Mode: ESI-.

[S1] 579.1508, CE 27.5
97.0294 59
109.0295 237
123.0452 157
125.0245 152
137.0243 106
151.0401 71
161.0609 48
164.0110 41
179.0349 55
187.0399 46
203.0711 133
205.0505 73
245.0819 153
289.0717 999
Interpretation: Composition C30H27O12-; not identified further.
Assigned peaks: 97.0294 = C5H5O2-; 109.0295 = C6H5O2-; 123.0452 = C7H7O2-; 125.0245 = C6H5O3-; 137.0243 = C7H5O3-; 151.0401 = C8H7O3-; 161.0609 = C10H9O2-; 179.0349 = C9H7O4-; 187.0399 = C11H7O3-; 203.0711 = C12H11O3-; 205.0505 = C11H9O4-; 245.0819 = C14H13O4-; 289.0717 = C15H13O6-

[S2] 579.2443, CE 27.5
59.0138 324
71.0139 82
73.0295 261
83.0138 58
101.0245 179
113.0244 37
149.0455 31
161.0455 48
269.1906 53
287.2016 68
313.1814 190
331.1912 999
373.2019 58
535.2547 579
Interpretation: Ion C29H39O12-, likely [M-H]- of C29H40O12; structure open.
Assigned peaks: 59.0138 = C2H3O2-; 71.0139 = C3H3O2-; 73.0295 = C3H5O2-; 83.0138 = C4H3O2-; 101.0245 = C4H5O3-; 161.0455 = C6H9O5-; 269.1906 = C19H25O-; 287.2016 = C19H27O2-; 313.1814 = C20H25O3-; 331.1912 = C20H27O4-; 373.2019 = C22H29O5-; 535.2547 = C28H39O10- loss of CO2

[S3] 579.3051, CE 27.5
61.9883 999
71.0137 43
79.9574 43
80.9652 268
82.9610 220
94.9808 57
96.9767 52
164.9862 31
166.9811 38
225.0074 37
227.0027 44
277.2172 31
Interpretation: Not annotated.

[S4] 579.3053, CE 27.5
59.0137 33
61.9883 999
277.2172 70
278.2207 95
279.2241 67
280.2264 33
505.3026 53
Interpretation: Not annotated.

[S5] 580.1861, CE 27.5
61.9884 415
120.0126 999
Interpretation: No annotation.

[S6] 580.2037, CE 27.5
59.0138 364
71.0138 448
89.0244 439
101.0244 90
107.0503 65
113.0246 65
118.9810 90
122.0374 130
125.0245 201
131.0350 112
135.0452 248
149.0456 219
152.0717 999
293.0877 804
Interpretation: Best ion formula, uncertain: C27H34NO13-.
Assigned peaks: 59.0138 = C2H3O2-; 71.0138 = C3H3O2-; 89.0244 = C3H5O3-; 101.0244 = C4H5O3-; 107.0503 = C7H7O-; 113.0246 = C5H5O3-; 122.0374 = C7H6O2-•; 125.0245 = C6H5O3-; 131.0350 = C5H7O4-; 135.0452 = C8H7O2-; 149.0456 = C5H9O5-; 152.0717 = C8H10NO2-; 293.0877 = C11H17O9-

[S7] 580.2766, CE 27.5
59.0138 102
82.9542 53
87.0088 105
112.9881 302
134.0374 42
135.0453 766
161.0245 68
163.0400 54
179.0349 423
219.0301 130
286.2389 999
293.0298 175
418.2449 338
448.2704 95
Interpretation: Best ion formula, uncertain: C29H42NO11-.
Assigned peaks: 59.0138 = C2H3O2-; 87.0088 = C3H3O3-; 112.9881 = C4HO4-; 135.0453 = C8H7O2-; 161.0245 = C9H5O3-; 163.0400 = C9H7O3-; 179.0349 = C9H7O4-; 219.0301 = C11H7O5-; 286.2389 = C16H32NO3-; 293.0298 = C13H9O8-; 418.2449 = C20H36NO8- loss of C9H6O3; 448.2704 = C25H38NO6- loss of C4H4O5

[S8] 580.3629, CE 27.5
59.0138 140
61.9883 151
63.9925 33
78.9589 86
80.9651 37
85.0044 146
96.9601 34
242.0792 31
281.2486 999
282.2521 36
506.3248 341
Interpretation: Composition C28H55NO9P-; not identified further. Likely class: Glycerophospholipids.
Assigned peaks: 59.0138 = C2H3O2-; 78.9589 = O3P-; 281.2486 = C18H33O2-; 506.3248 = C25H49NO7P- loss of C3H6O2

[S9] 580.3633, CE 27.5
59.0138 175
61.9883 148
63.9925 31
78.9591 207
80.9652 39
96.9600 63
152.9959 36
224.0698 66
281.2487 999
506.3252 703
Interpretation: Composition C28H55NO9P-; not identified further. Likely class: Glycerophospholipids.
Assigned peaks: 59.0138 = C2H3O2-; 78.9591 = O3P-; 224.0698 = C7H15NO5P-; 281.2487 = C18H33O2-; 506.3252 = C25H49NO7P- loss of C3H6O2

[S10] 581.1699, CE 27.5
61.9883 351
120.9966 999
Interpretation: Not annotated.

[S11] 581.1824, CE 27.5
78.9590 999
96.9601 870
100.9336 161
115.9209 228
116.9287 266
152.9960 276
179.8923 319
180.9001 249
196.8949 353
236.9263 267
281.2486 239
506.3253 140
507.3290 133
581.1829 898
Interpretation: Unknown.

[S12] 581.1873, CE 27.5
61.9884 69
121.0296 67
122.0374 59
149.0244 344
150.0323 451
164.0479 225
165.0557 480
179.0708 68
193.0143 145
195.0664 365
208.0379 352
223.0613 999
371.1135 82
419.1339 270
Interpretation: Ion C27H33O14-, likely [M-H]- of C27H34O14; structure open.
Assigned peaks: 121.0296 = C7H5O2-; 149.0244 = C8H5O3-; 150.0323 = C8H6O3-•; 164.0479 = C9H8O3-•; 165.0557 = C9H9O3-; 179.0708 = C10H11O3-; 193.0143 = C9H5O5-; 195.0664 = C10H11O4-; 208.0379 = C10H8O5-•; 223.0613 = C11H11O5-; 371.1135 = C20H19O7-

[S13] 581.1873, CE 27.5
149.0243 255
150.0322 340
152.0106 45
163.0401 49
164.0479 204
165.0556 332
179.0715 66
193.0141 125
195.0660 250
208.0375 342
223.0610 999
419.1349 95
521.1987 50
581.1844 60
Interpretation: Ion C27H33O14-, likely [M-H]- of C27H34O14; structure open.
Assigned peaks: 149.0243 = C8H5O3-; 150.0322 = C8H6O3-•; 163.0401 = C9H7O3-; 164.0479 = C9H8O3-•; 165.0556 = C9H9O3-; 179.0715 = C10H11O3-; 193.0141 = C9H5O5-; 195.0660 = C10H11O4-; 208.0375 = C10H8O5-•; 223.0610 = C11H11O5-; 419.1349 = C21H23O9- loss of C6H10O5; 581.1844 = C27H33O14- precursor

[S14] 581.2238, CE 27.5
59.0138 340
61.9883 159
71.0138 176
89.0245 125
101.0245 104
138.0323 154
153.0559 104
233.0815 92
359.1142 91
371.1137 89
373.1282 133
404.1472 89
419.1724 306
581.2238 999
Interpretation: Composition C28H37O13-; not identified further.
Assigned peaks: 59.0138 = C2H3O2-; 71.0138 = C3H3O2-; 89.0245 = C3H5O3-; 101.0245 = C4H5O3-; 138.0323 = C7H6O3-•; 153.0559 = C8H9O3-; 233.0815 = C13H13O4-; 359.1142 = C19H19O7-; 371.1137 = C20H19O7-; 404.1472 = C21H24O8-•; 419.1724 = C22H27O8- loss of C6H10O5; 581.2238 = C28H37O13- precursor

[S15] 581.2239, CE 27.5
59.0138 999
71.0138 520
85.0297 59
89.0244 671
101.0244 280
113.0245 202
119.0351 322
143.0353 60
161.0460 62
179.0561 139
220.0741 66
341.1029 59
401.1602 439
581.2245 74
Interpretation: Ion C28H37O13-, likely [M-H]- of C28H38O13; structure open.
Chance of each structure for C28H38O13 [M-H]-: 0.08 Lyoniresinol 9'-glucoside, COc1cc(C2c3c(cc(OC)c(O)c3OC)CC(CO)C2COC2OC(CO)C(O)C(O)C2O)cc(OC)c1O; 0.03 Lyoniresinol 9-glucoside, COc1cc(C2c3c(cc(OC)c(O)c3OC)CC(COC3OC(CO)C(O)C(O)C3O)C2CO)cc(OC)c1O; 0.03 COc1cc(CC2COC(c3cc(OC)c(O)c(OC)c3)C2COC2OC(CO)C(O)C(O)C2O)cc(OC)c1O; 0.86 other
Assigned peaks: 59.0138 = C2H3O2-; 71.0138 = C3H3O2-; 85.0297 = C4H5O2-; 89.0244 = C3H5O3-; 101.0244 = C4H5O3-; 113.0245 = C5H5O3-; 119.0351 = C4H7O4-; 143.0353 = C6H7O4-; 161.0460 = C6H9O5-; 179.0561 = C6H11O6-; 341.1029 = C19H17O6-; 401.1602 = C22H25O7- loss of C6H12O6; 581.2245 = C28H37O13- precursor

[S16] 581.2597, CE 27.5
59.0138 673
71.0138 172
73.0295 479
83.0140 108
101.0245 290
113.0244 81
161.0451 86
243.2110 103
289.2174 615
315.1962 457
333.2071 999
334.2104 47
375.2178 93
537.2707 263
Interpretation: Ion C29H41O12-, likely [M-H]- of C29H42O12; structure open.
Assigned peaks: 59.0138 = C2H3O2-; 71.0138 = C3H3O2-; 73.0295 = C3H5O2-; 83.0140 = C4H3O2-; 101.0245 = C4H5O3-; 113.0244 = C5H5O3-; 161.0451 = C6H9O5-; 289.2174 = C19H29O2-; 315.1962 = C20H27O3-; 333.2071 = C20H29O4-; 375.2178 = C22H31O5-; 537.2707 = C28H41O10- loss of CO2

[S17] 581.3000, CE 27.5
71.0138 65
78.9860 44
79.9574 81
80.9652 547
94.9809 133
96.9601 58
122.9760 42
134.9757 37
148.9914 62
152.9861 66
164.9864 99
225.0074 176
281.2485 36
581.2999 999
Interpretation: Ion C27H49O11S-, likely [M-H]- of C27H50O11S; structure open. Likely class: Glycerolipids.
Assigned peaks: 71.0138 = C3H3O2-; 78.9860 = CH3O2S-; 80.9652 = HO3S-; 94.9809 = CH3O3S-; 96.9601 = HO4S-; 122.9760 = C2H3O4S-; 134.9757 = C3H3O4S-; 148.9914 = C4H5O4S-; 152.9861 = C3H5O5S-; 164.9864 = C4H5O5S-; 225.0074 = C6H9O7S-; 281.2485 = C18H33O2-; 581.2999 = C27H49O11S- precursor

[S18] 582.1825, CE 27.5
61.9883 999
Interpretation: Formula only (level 4): ion C26H32NO14-; adduct uncertain.

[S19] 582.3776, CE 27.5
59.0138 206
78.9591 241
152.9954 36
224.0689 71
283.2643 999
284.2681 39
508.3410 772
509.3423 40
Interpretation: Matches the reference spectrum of LPC 18:0: C26H54NO7P, ion [M+CH3COO]-. Belongs to lysophosphatidylcholine. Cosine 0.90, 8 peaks.
Assigned peaks: 78.9591 = O3P-; 152.9954 = C3H6O5P-; 224.0689 = C7H15NO5P-; 283.2643 = C18H35O2-; 508.3410 = C25H51NO7P- loss of C3H6O2

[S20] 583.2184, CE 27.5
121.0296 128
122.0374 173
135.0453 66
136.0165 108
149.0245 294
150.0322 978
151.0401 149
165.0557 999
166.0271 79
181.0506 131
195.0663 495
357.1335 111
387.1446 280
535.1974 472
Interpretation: Composition C31H35O11-; not identified further. Likely class: Furanoid lignans.
Assigned peaks: 121.0296 = C7H5O2-; 122.0374 = C7H6O2-•; 135.0453 = C8H7O2-; 136.0165 = C7H4O3-•; 149.0245 = C8H5O3-; 150.0322 = C8H6O3-•; 151.0401 = C8H7O3-; 165.0557 = C9H9O3-; 181.0506 = C9H9O4-; 195.0663 = C10H11O4-; 387.1446 = C21H23O7- loss of C10H12O4; 535.1974 = C30H31O9- loss of CH4O2

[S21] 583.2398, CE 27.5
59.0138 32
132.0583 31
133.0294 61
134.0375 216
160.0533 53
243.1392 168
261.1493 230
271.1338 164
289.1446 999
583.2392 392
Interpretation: Ion C28H39O13-, likely [M-H]- of C28H40O13; structure open.
Assigned peaks: 133.0294 = C8H5O2-; 134.0375 = C8H6O2-•; 243.1392 = C16H19O2-; 261.1493 = C16H21O3-; 271.1338 = C17H19O3-; 289.1446 = C17H21O4-; 583.2392 = C28H39O13- precursor

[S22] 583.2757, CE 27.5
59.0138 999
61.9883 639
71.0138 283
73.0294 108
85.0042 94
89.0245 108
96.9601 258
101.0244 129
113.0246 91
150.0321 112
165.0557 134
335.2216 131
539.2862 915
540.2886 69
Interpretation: Composition C29H43O12-; not identified further.
Assigned peaks: 59.0138 = C2H3O2-; 71.0138 = C3H3O2-; 73.0294 = C3H5O2-; 89.0245 = C3H5O3-; 101.0244 = C4H5O3-; 113.0246 = C5H5O3-; 150.0321 = C8H6O3-•; 165.0557 = C9H9O3-; 539.2862 = C28H43O10- loss of CO2

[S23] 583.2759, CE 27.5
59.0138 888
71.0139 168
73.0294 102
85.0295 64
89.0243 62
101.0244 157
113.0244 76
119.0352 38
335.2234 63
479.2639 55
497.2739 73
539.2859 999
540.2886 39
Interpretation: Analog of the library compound (C=C1C(OC2OC(CO)C(O)C(O)C2O)CC2C(C)(C)C(O)CCC2(C)C1CCC(C)=CCOC(=O)CC(=O)O); mass difference +13.9793, +O -H2. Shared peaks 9, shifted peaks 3. That gives C29H44O12 ([M-H]-). Probably CH2 oxidized to a carbonyl; the site is not known. The scaffold is a hypothesis. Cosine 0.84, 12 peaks.
Assigned peaks: 59.0138 = C2H3O2-; 71.0139 = C3H3O2-; 73.0294 = C3H5O2-; 85.0295 = C4H5O2-; 89.0243 = C3H5O3-; 101.0244 = C4H5O3-; 113.0244 = C5H5O3-; 119.0352 = C4H7O4-; 539.2859 = C28H43O10- loss of CO2

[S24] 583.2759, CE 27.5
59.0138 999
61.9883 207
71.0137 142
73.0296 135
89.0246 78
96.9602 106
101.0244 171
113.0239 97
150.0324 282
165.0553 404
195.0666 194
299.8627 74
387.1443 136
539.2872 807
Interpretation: Composition C29H43O12-; not identified further.
Assigned peaks: 59.0138 = C2H3O2-; 71.0137 = C3H3O2-; 73.0296 = C3H5O2-; 89.0246 = C3H5O3-; 101.0244 = C4H5O3-; 113.0239 = C5H5O3-; 150.0324 = C8H6O3-•; 165.0553 = C9H9O3-; 195.0666 = C10H11O4-; 539.2872 = C28H43O10- loss of CO2

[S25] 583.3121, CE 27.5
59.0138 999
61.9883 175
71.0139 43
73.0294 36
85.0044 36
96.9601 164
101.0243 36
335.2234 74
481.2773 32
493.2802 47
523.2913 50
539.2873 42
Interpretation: Composition C30H47O11-; not identified further.
Assigned peaks: 59.0138 = C2H3O2-; 71.0139 = C3H3O2-; 335.2234 = C20H31O4-; 493.2802 = C27H41O8- loss of C3H6O3; 523.2913 = C28H43O9- loss of C2H4O2; 539.2873 = C28H43O10- loss of C2H4O

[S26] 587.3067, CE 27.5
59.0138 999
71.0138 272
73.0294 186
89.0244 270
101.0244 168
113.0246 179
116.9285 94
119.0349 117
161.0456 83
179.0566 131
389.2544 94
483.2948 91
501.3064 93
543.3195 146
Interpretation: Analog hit: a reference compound | C=C1C(OC2OC(CO)C(O)C(O)C2O)CC2C(C)(C)C(O)CCC2(C)C1CCC(C)=CCOC(=O)CC(=O)O | [M-H]- | delta +18.0106 | +H2O. (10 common, 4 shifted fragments) Ion formula C29H47O12-. Most simply water added: a hydrated form, or a less dehydrated ion of the same compound, position undetermined. Treat the relationship as a lead only. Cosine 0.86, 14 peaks.
Assigned peaks: 59.0138 = C2H3O2-; 71.0138 = C3H3O2-; 73.0294 = C3H5O2-; 89.0244 = C3H5O3-; 101.0244 = C4H5O3-; 113.0246 = C5H5O3-; 119.0349 = C4H7O4-; 161.0456 = C6H9O5-; 179.0566 = C6H11O6-; 501.3064 = C26H45O9- loss of C3H2O3

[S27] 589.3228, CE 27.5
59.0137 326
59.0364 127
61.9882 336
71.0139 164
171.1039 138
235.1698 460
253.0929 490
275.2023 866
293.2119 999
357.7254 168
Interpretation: Composition C29H49O12-; not identified further.
Assigned peaks: 59.0137 = C2H3O2-; 71.0139 = C3H3O2-; 235.1698 = C15H23O2-; 253.0929 = C9H17O8-; 275.2023 = C18H27O2-; 293.2119 = C18H29O3-

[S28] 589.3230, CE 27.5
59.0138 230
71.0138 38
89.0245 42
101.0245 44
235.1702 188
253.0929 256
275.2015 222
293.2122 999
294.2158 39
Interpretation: Composition C29H49O12-; not identified further.
Assigned peaks: 59.0138 = C2H3O2-; 89.0245 = C3H5O3-; 101.0245 = C4H5O3-; 235.1702 = C15H23O2-; 253.0929 = C9H17O8-; 275.2015 = C18H27O2-; 293.2122 = C18H29O3-

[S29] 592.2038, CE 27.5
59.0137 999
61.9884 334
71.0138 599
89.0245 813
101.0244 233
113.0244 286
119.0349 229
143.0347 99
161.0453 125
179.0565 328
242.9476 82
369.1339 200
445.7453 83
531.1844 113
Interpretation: Best ion formula, uncertain: C28H34NO13-.
Assigned peaks: 59.0137 = C2H3O2-; 71.0138 = C3H3O2-; 89.0245 = C3H5O3-; 101.0244 = C4H5O3-; 113.0244 = C5H5O3-; 119.0349 = C4H7O4-; 143.0347 = C6H7O4-; 161.0453 = C6H9O5-; 179.0565 = C6H11O6-; 369.1339 = C21H21O6-

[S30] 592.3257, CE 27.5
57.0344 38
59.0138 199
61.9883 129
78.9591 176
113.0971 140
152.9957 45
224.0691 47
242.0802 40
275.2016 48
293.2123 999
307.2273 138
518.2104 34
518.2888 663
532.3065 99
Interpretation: Composition C28H51NO10P-; not identified further. Likely class: Glycerophospholipids.
Assigned peaks: 59.0138 = C2H3O2-; 78.9591 = O3P-; 113.0971 = C7H13O-; 152.9957 = C3H6O5P-; 224.0691 = C7H15NO5P-; 242.0802 = C7H17NO6P-; 275.2016 = C18H27O2-; 293.2123 = C18H29O3-; 518.2888 = C25H45NO8P- loss of C3H6O2; 532.3065 = C26H47NO8P- loss of C2H4O2

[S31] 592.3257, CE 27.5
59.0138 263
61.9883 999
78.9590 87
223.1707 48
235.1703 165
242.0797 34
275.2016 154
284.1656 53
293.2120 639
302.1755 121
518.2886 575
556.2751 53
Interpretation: Composition C28H51NO10P-; not identified further. Likely class: Glycerophospholipids.
Assigned peaks: 59.0138 = C2H3O2-; 78.9590 = O3P-; 223.1707 = C14H23O2-; 235.1703 = C15H23O2-; 275.2016 = C18H27O2-; 284.1656 = C18H22NO2-; 293.2120 = C18H29O3-; 518.2886 = C25H45NO8P- loss of C3H6O2

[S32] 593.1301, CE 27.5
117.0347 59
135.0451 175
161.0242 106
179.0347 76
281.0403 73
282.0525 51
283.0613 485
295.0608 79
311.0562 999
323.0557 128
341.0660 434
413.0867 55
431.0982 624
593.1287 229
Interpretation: Ion C30H25O13-, likely [M-H]- of C30H26O13; structure open.
Chance of each structure for C30H26O13 [M-H]-: 0.19 O=C(C=Cc1ccc(O)c(O)c1)OCC1OC(c2c(O)cc3oc(-c4ccc(O)cc4)cc(=O)c3c2O)C(O)C(O)C1O (in silico); 0.06 O=C(C=Cc1ccc(O)c(O)c1)OC1C(c2c(O)cc(O)c3c(=O)cc(-c4ccc(O)cc4)oc23)OC(CO)C(O)C1O; 0.75 other
Assigned peaks: 117.0347 = C8H5O-; 135.0451 = C8H7O2-; 161.0242 = C9H5O3-; 179.0347 = C9H7O4-; 283.0613 = C16H11O5-; 295.0608 = C17H11O5-; 311.0562 = C17H11O6-; 323.0557 = C18H11O6-; 431.0982 = C21H19O10- loss of C9H6O3; 593.1287 = C30H25O13- precursor

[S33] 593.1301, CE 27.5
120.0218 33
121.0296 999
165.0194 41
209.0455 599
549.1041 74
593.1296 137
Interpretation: Ion C30H25O13-, likely [M-H]- of C30H26O13; structure open.
Chance of each structure for C30H26O13 [M-H]-: 0.29 O=C(O)c1ccc(C(=O)OCCOC(=O)c2ccc(C(=O)OCCOC(=O)c3ccc(C(=O)OCCO)cc3)cc2)cc1; 0.71 other
Assigned peaks: 121.0296 = C7H5O2-; 165.0194 = C8H5O4-; 209.0455 = C10H9O5-; 549.1041 = C28H21O12- loss of C2H4O; 593.1296 = C30H25O13- precursor

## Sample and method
Species named by the depositors: Sagittaria trifolia
Acquired on: Q Exactive
Data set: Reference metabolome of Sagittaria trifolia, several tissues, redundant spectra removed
